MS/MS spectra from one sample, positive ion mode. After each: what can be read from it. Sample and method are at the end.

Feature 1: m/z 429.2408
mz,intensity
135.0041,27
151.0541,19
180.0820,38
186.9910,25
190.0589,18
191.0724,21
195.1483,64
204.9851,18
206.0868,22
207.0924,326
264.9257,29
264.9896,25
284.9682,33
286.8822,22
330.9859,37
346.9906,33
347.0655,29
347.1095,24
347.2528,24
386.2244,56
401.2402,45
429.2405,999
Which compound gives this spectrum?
Ion formula C25H29N6O+; adduct and structure open. Estimated probability 0.98. Retention time: 0.4 min.
Peaks: 429.2405 = precursor; 207.0924 = C14H11N2+; 195.1483 = C9H17N5+•; 180.0820 = C13H10N+; 151.0541 = C12H7+

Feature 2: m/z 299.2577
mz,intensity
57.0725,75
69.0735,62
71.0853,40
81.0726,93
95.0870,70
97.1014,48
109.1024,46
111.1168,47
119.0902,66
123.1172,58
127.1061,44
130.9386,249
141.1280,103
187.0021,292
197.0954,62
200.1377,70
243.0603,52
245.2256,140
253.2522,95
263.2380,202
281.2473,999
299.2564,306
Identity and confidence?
C18H35O3+; most likely C18H34O3 as [M+H]+. No structure assigned. Likely class: Fatty Acyls. Estimated probability 0.95. Retention time: 1.0 min.
Ranked candidates for C18H34O3 [M+H]+: 10-Oxooctadecanoic acid, CCCCCCCCC(=O)CCCCCCCCC(=O)O, p=0.16; FA 18:1+1O, CCCCCCCCC1OC1CCCCCCCC(=O)O, p=0.07; 9-Oxooctadecanoic acid, CCCCCCCCCC(=O)CCCCCCCC(=O)O, p=0.04; 8-oxo-octadecanoic acid, CCCCCCCCCCC(=O)CCCCCCC(=O)O, p=0.04; not listed, p=0.69
Peaks: 299.2564 = precursor; 281.2473 = C18H33O2+ (loss of H2O); 263.2380 = C18H31O+ (loss of 2 H2O); 253.2522 = C17H33O+ (loss of CH2O2); 245.2256 = C18H29+ (loss of 3 H2O); 141.1280 = C9H17O+ (loss of C9H18O2); 123.1172 = C9H15+ (loss of C9H20O3); 111.1168 = C8H15+ (loss of C10H20O3); 109.1024 = C8H13+ (loss of C10H22O3); 97.1014 = C7H13+

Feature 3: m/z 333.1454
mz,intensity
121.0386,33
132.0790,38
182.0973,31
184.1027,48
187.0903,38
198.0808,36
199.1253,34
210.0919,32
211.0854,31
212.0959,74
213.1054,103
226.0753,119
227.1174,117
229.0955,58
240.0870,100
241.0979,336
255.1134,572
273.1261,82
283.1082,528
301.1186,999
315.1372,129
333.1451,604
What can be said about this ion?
C17H21N2O5+; most likely C17H20N2O5 as [M+H]+. No structure assigned. Estimated probability 0.93. Retention time: 0.3 min.
Peaks: 333.1451 = precursor; 301.1186 = C16H17N2O4+ (loss of CH4O); 283.1082 = C16H15N2O3+ (loss of CH6O2); 255.1134 = C15H15N2O2+ (loss of C2H6O3); 241.0979 = C14H13N2O2+ (loss of C3H8O3); 240.0870 = C11H14NO5+ (loss of C6H7N); 227.1174 = C14H15N2O+ (loss of C3H6O4); 226.0753 = C13H10N2O2+•

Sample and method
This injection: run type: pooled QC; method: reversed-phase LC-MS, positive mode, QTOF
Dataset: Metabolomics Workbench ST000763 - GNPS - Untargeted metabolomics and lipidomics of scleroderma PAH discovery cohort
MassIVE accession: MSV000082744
